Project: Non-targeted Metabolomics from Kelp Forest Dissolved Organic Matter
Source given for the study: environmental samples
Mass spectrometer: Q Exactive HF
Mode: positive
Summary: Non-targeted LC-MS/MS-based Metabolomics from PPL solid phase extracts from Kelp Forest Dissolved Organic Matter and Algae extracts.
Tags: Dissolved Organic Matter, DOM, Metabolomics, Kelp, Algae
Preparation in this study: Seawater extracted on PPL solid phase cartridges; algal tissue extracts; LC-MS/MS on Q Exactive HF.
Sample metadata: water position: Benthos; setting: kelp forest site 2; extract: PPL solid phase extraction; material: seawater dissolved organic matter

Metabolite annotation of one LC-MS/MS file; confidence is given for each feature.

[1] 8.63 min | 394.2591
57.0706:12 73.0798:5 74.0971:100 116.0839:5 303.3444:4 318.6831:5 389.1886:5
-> Composition C22H36NO5+; not identified further. Estimated probability 1.00.
Fragment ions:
57.0706 = C4H9+
74.0971 = C4H12N+

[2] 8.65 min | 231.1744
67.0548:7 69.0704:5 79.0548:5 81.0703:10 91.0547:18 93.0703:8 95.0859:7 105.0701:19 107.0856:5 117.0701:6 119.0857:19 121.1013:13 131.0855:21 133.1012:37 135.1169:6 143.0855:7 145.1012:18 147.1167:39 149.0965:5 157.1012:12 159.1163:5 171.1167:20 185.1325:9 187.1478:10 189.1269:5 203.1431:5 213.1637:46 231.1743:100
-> Composition C16H23O+; not identified further. Estimated probability 1.00.
Fragment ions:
67.0548 = C5H7+
69.0704 = C5H9+
79.0548 = C6H7+
81.0703 = C6H9+
91.0547 = C7H7+
93.0703 = C7H9+
95.0859 = C7H11+
105.0701 = C8H9+
107.0856 = C8H11+
117.0701 = C9H9+
119.0857 = C9H11+
121.1013 = C9H13+
131.0855 = C10H11+
133.1012 = C10H13+ (loss of C6H10O)
135.1169 = C10H15+ (loss of C6H8O)
143.0855 = C11H11+ (loss of C5H12O)
145.1012 = C11H13+ (loss of C5H10O)
147.1167 = C11H15+ (loss of C5H8O)
149.0965 = C10H13O+ (loss of C6H10)
157.1012 = C12H13+ (loss of C4H10O)
171.1167 = C13H15+ (loss of C3H8O)
185.1325 = C14H17+ (loss of C2H6O)
187.1478 = C14H19+ (loss of C2H4O)
203.1431 = C14H19O+ (loss of C2H4)
213.1637 = C16H21+ (loss of H2O)
231.1743 = precursor

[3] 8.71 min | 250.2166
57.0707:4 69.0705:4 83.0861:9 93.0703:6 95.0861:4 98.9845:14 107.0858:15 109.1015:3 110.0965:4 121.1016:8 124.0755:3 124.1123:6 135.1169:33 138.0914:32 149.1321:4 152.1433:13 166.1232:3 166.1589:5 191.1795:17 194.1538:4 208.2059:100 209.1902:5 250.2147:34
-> Composition C16H28NO+; not identified further. Estimated probability 0.99.
Fragment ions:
83.0861 = C6H11+
93.0703 = C7H9+
107.0858 = C8H11+
121.1016 = C9H13+
124.1123 = C8H14N+
135.1169 = C10H15+
138.0914 = C8H12NO+
152.1433 = C10H18N+ (loss of C6H10O)
166.1589 = C11H20N+ (loss of C5H8O)
191.1795 = C14H23+ (loss of C2H5NO)
208.2059 = C14H26N+ (loss of C2H2O)
209.1902 = C14H25O+ (loss of C2H3N)
250.2147 = precursor

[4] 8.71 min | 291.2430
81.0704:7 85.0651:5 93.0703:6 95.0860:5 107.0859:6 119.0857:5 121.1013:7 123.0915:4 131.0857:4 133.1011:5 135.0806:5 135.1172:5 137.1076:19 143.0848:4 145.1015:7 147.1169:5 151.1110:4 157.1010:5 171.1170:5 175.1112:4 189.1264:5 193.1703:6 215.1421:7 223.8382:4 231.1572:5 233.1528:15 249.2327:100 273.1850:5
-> Composition C18H31N2O+; not identified further. This ion alone may not settle the call. Estimated probability 0.93.
Fragment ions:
81.0704 = C6H9+
85.0651 = C5H9O+
93.0703 = C7H9+
95.0860 = C7H11+
107.0859 = C8H11+
119.0857 = C9H11+
121.1013 = C9H13+
123.0915 = C7H11N2+
131.0857 = C10H11+
133.1011 = C10H13+
135.0806 = C9H11O+
135.1172 = C10H15+
137.1076 = C8H13N2+
145.1015 = C11H13+
147.1169 = C11H15+
157.1010 = C12H13+
193.1703 = C12H21N2+ (loss of C6H10O)
249.2327 = C16H29N2+ (loss of C2H2O)

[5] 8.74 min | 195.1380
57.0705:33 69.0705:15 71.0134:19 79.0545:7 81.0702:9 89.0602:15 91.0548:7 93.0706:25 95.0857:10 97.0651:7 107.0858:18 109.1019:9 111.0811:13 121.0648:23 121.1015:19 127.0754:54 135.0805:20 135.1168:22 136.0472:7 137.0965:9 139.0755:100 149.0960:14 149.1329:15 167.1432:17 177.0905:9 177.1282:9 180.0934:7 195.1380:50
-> Composition C12H19O2+; not identified further. Estimated probability 1.00.
Fragment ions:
57.0705 = C4H9+
69.0705 = C5H9+
71.0134 = C3H3O2+
79.0545 = C6H7+
81.0702 = C6H9+
91.0548 = C7H7+
93.0706 = C7H9+
95.0857 = C7H11+
97.0651 = C6H9O+ (loss of C6H10O)
107.0858 = C8H11+ (loss of C4H8O2)
109.1019 = C8H13+ (loss of C4H6O2)
111.0811 = C7H11O+ (loss of C5H8O)
121.0648 = C8H9O+ (loss of C4H10O)
121.1015 = C9H13+ (loss of C3H6O2)
127.0754 = C7H11O2+ (loss of C5H8)
135.0805 = C9H11O+ (loss of C3H8O)
135.1168 = C10H15+ (loss of C2H4O2)
137.0965 = C9H13O+ (loss of C3H6O)
139.0755 = C8H11O2+ (loss of C4H8)
149.0960 = C10H13O+ (loss of C2H6O)
149.1329 = C11H17+ (loss of CH2O2)
167.1432 = C11H19O+ (loss of CO)
177.1282 = C12H17O+ (loss of H2O)
195.1380 = precursor

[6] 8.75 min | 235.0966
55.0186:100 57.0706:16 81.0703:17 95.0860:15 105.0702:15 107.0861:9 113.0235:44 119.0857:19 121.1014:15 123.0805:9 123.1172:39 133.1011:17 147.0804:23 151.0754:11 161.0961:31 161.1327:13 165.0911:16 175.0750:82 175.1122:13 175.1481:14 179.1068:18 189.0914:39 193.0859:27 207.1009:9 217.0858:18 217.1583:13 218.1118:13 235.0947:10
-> Composition C13H15O4+; not identified further. Estimated probability 1.00.
Fragment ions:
55.0186 = C3H3O+
57.0706 = C4H9+
81.0703 = C6H9+
95.0860 = C7H11+
105.0702 = C8H9+
107.0861 = C8H11+
113.0235 = C5H5O3+
119.0857 = C9H11+
121.1014 = C9H13+
123.0805 = C8H11O+
133.1011 = C10H13+
147.0804 = C10H11O+ (loss of C3H4O3)
151.0754 = C9H11O2+ (loss of C4H4O2)
161.0961 = C11H13O+ (loss of C2H2O3)
165.0911 = C10H13O2+ (loss of C3H2O2)
175.0750 = C11H11O2+ (loss of C2H4O2)
179.1068 = C11H15O2+ (loss of C2O2)
189.0914 = C12H13O2+ (loss of CH2O2)
193.0859 = C11H13O3+ (loss of C2H2O)
217.0858 = C13H13O3+ (loss of H2O)
235.0947 = precursor

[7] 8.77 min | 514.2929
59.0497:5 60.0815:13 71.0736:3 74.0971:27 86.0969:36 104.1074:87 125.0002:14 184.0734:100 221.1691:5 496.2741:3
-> Fragments are those of a lysophosphatidylcholine. Mass fits LPC 18:5, C26H44NO7P, as [M+H]+.
Fragment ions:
59.0497 = C3H7O+
60.0815 = C3H10N+
74.0971 = C4H12N+
86.0969 = C5H12N+
104.1074 = C5H14NO+
125.0002 = C2H6O4P+
184.0734 = C5H15NO4P+

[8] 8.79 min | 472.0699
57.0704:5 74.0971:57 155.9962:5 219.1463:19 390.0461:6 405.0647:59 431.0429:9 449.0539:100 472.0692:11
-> Not annotated.

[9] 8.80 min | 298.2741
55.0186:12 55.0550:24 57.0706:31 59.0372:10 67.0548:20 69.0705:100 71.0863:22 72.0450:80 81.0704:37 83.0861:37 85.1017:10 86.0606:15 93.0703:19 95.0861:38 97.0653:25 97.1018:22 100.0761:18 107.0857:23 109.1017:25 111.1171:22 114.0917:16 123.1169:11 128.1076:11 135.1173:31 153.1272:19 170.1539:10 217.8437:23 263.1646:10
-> Composition C18H36NO2+; not identified further. Estimated probability 1.00.
Fragment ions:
55.0186 = C3H3O+
55.0550 = C4H7+
57.0706 = C4H9+
67.0548 = C5H7+
69.0705 = C5H9+
71.0863 = C5H11+
72.0450 = C3H6NO+
81.0704 = C6H9+
83.0861 = C6H11+
85.1017 = C6H13+
86.0606 = C4H8NO+
93.0703 = C7H9+
95.0861 = C7H11+
97.0653 = C6H9O+
97.1018 = C7H13+
100.0761 = C5H10NO+
107.0857 = C8H11+
109.1017 = C8H13+
111.1171 = C8H15+
114.0917 = C6H12NO+
123.1169 = C9H15+
128.1076 = C7H14NO+
135.1173 = C10H15+
153.1272 = C10H17O+
170.1539 = C10H20NO+

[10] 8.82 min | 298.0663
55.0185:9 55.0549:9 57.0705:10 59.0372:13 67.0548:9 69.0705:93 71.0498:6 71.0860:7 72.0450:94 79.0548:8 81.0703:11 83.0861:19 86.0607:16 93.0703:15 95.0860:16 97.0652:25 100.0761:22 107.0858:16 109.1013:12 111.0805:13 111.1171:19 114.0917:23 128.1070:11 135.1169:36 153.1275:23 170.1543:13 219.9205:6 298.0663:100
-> C14H17ClNO2S+ fits the precursor and fragments; [M+H]+ of C14H16ClNO2S. Structure not assigned.
Fragment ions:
55.0185 = C3H3O+
55.0549 = C4H7+
57.0705 = C4H9+
67.0548 = C5H7+
69.0705 = C5H9+
71.0498 = C4H7O+
71.0860 = C5H11+
72.0450 = C3H6NO+
79.0548 = C6H7+
81.0703 = C6H9+
83.0861 = C6H11+
86.0607 = C4H8NO+
93.0703 = C7H9+
95.0860 = C7H11+
97.0652 = C6H9O+
100.0761 = C5H10NO+
107.0858 = C8H11+
109.1013 = C8H13+
111.0805 = C7H11O+
111.1171 = C8H15+
114.0917 = C6H12NO+
128.1070 = C7H14NO+
135.1169 = C10H15+
298.0663 = precursor

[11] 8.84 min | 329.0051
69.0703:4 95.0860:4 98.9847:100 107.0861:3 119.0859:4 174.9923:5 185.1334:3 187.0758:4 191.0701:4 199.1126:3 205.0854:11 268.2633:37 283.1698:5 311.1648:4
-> Unassigned.

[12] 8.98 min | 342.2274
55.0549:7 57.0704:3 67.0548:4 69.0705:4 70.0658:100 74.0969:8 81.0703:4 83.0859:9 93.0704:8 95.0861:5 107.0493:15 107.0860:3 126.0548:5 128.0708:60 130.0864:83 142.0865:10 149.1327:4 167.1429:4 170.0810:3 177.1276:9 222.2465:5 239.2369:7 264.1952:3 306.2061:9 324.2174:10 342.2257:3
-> Ion C18H32NO5+, likely [M+H]+ of C18H31NO5; structure open. Estimated probability 0.82.
Fragment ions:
55.0549 = C4H7+
67.0548 = C5H7+
69.0705 = C5H9+
70.0658 = C4H8N+
74.0969 = C4H12N+
81.0703 = C6H9+
83.0859 = C6H11+
93.0704 = C7H9+
95.0861 = C7H11+
107.0493 = C7H7O+
126.0548 = C6H8NO2+
128.0708 = C6H10NO2+
130.0864 = C6H12NO2+
142.0865 = C7H12NO2+
149.1327 = C11H17+
177.1276 = C12H17O+
239.2369 = C16H31O+
324.2174 = C18H30NO4+ (loss of H2O)
342.2257 = precursor

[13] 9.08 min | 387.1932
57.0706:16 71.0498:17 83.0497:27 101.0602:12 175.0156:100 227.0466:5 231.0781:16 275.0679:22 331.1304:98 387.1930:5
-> Composition C21H32KO4+; not identified further. This ion alone may not settle the call. Estimated probability 0.92.
Fragment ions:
57.0706 = C4H9+
71.0498 = C4H7O+
83.0497 = C5H7O+
101.0602 = C5H9O2+
175.0156 = C8H8KO2+
231.0781 = C12H16KO2+
387.1930 = precursor

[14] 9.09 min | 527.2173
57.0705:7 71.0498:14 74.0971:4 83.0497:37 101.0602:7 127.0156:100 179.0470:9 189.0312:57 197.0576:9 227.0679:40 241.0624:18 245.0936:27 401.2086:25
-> Ion C22H41O10P2+, likely [M+H]+ of C22H40O10P2; structure open. Estimated probability 0.91.
Chance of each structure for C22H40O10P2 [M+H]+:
COP(=O)(OC)OCC(CO)(CO)COP(=O)(OC)Oc1ccc(C(C)(C)C)cc1C(C)(C)C (in silico) 13%
COP(=O)(OC)OCC(CO)(CO)COP(=O)(OC)Oc1c(C(C)(C)C)cccc1C(C)(C)C (in silico) 4%
none of these 83%
Fragment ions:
57.0705 = C4H9+
71.0498 = C4H7O+
83.0497 = C5H7O+
101.0602 = C5H9O2+
127.0156 = C2H8O4P+
179.0470 = C6H12O4P+
189.0312 = C7H10O4P+
197.0576 = C6H14O5P+
227.0679 = C7H16O6P+
241.0624 = C11H14O4P+
245.0936 = C11H18O4P+

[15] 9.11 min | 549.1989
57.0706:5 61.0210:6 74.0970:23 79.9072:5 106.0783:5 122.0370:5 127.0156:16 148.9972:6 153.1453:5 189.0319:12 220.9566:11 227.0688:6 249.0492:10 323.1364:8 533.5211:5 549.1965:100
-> Unassigned.

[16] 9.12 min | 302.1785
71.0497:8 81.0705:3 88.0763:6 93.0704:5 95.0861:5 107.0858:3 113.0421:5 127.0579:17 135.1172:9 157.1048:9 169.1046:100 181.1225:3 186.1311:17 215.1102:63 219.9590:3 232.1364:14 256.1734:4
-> Ion C15H28NO3S+, likely [M+H]+ of C15H27NO3S; structure open. Likely class: Carboxylic acids and derivatives. Estimated probability 0.95.
Fragment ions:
71.0497 = C4H7O+
88.0763 = C4H10NO+
93.0704 = C7H9+
95.0861 = C7H11+
113.0421 = C6H9S+
127.0579 = C7H11S+
135.1172 = C10H15+
157.1048 = C9H17S+
169.1046 = C10H17S+
186.1311 = C10H20NS+
215.1102 = C11H19O2S+ (loss of C4H9NO)
232.1364 = C11H22NO2S+ (loss of C4H6O)

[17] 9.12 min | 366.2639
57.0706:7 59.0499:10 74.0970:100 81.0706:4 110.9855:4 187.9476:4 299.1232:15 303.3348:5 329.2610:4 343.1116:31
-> Composition C21H36NO4+; not identified further. Estimated probability 0.99.
Fragment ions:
57.0706 = C4H9+
59.0499 = C3H7O+
74.0970 = C4H12N+

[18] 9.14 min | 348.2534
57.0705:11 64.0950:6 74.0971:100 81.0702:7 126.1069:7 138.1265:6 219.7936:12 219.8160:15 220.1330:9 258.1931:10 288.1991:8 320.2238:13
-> Composition C21H34NO3+; not identified further. Estimated probability 1.00.
Fragment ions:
57.0705 = C4H9+
74.0971 = C4H12N+
81.0702 = C6H9+
220.1330 = C13H18NO2+
320.2238 = C19H30NO3+ (loss of C2H4)

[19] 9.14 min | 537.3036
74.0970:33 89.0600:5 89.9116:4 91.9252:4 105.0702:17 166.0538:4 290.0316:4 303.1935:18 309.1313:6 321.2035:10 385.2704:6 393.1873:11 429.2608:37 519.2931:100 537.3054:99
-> Ion C27H46NaO9+, likely [M+Na]+ of C27H46O9; structure open. Estimated probability 0.94.
Fragment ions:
89.0600 = C4H9O2+
105.0702 = C8H9+
303.1935 = C17H28NaO3+
309.1313 = C14H22NaO6+
519.2931 = C27H44NaO8+ (loss of H2O)
537.3054 = precursor

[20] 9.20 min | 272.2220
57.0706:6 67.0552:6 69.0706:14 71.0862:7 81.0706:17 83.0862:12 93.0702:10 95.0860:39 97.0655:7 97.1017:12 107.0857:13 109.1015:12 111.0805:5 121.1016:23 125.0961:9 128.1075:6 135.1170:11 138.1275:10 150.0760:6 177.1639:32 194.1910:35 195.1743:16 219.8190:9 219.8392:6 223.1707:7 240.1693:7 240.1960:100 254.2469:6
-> Ion C15H30NO3+, likely [M+H]+ of C15H29NO3; structure open. Estimated probability 0.95.
Fragment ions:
57.0706 = C4H9+
67.0552 = C5H7+
69.0706 = C5H9+
71.0862 = C5H11+
81.0706 = C6H9+
83.0862 = C6H11+
93.0702 = C7H9+
95.0860 = C7H11+
97.0655 = C6H9O+
97.1017 = C7H13+
107.0857 = C8H11+
109.1015 = C8H13+
111.0805 = C7H11O+
121.1016 = C9H13+
125.0961 = C8H13O+
128.1075 = C7H14NO+
135.1170 = C10H15+
138.1275 = C9H16N+
177.1639 = C13H21+ (loss of C2H9NO3)
194.1910 = C13H24N+ (loss of C2H6O3)
195.1743 = C13H23O+ (loss of C2H7NO2)
223.1707 = C14H23O2+ (loss of CH7NO)
240.1960 = C14H26NO2+ (loss of CH4O)

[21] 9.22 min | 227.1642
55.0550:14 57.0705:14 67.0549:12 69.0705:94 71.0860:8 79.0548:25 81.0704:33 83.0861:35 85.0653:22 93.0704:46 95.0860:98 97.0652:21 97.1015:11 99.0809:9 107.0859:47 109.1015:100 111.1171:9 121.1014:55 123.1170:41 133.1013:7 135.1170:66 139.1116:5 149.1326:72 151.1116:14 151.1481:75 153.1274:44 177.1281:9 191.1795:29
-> Composition C13H23O3+; not identified further. Estimated probability 1.00.
Fragment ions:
55.0550 = C4H7+
57.0705 = C4H9+
67.0549 = C5H7+
69.0705 = C5H9+
71.0860 = C5H11+
79.0548 = C6H7+
81.0704 = C6H9+
83.0861 = C6H11+
85.0653 = C5H9O+
93.0704 = C7H9+
95.0860 = C7H11+
97.0652 = C6H9O+
97.1015 = C7H13+
99.0809 = C6H11O+
107.0859 = C8H11+
109.1015 = C8H13+
111.1171 = C8H15+
121.1014 = C9H13+
123.1170 = C9H15+
133.1013 = C10H13+ (loss of C3H10O3)
135.1170 = C10H15+ (loss of C3H8O3)
139.1116 = C9H15O+ (loss of C4H8O2)
149.1326 = C11H17+ (loss of C2H6O3)
151.1116 = C10H15O+ (loss of C3H8O2)
151.1481 = C11H19+ (loss of C2H4O3)
153.1274 = C10H17O+ (loss of C3H6O2)
177.1281 = C12H17O+ (loss of CH6O2)

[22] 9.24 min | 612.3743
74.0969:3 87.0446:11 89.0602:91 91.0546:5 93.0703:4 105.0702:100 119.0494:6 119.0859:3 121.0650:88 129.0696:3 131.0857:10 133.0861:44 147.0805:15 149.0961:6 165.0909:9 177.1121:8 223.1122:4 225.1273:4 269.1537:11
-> Ion C32H54NO10+, likely [M+NH4]+ of C32H50O10; structure open. Estimated probability 0.90.
Chance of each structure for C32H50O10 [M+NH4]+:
CC(c1ccccc1)c1ccc(OCCOCCOCCOCCOCCOCCOCCOCCOCCO)cc1 (in silico) 9%
OCCOCCOCCOCCOCCOCCOCCOCCOCCOc1ccccc1CCc1ccccc1 (in silico) 3%
none of these 88%
Fragment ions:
87.0446 = C4H7O2+
89.0602 = C4H9O2+
91.0546 = C7H7+
93.0703 = C7H9+
105.0702 = C8H9+
119.0494 = C8H7O+
121.0650 = C8H9O+
131.0857 = C10H11+
133.0861 = C6H13O3+
147.0805 = C10H11O+
149.0961 = C10H13O+
165.0909 = C10H13O2+
177.1121 = C8H17O4+
223.1122 = C16H15O+
225.1273 = C16H17O+
269.1537 = C18H21O2+
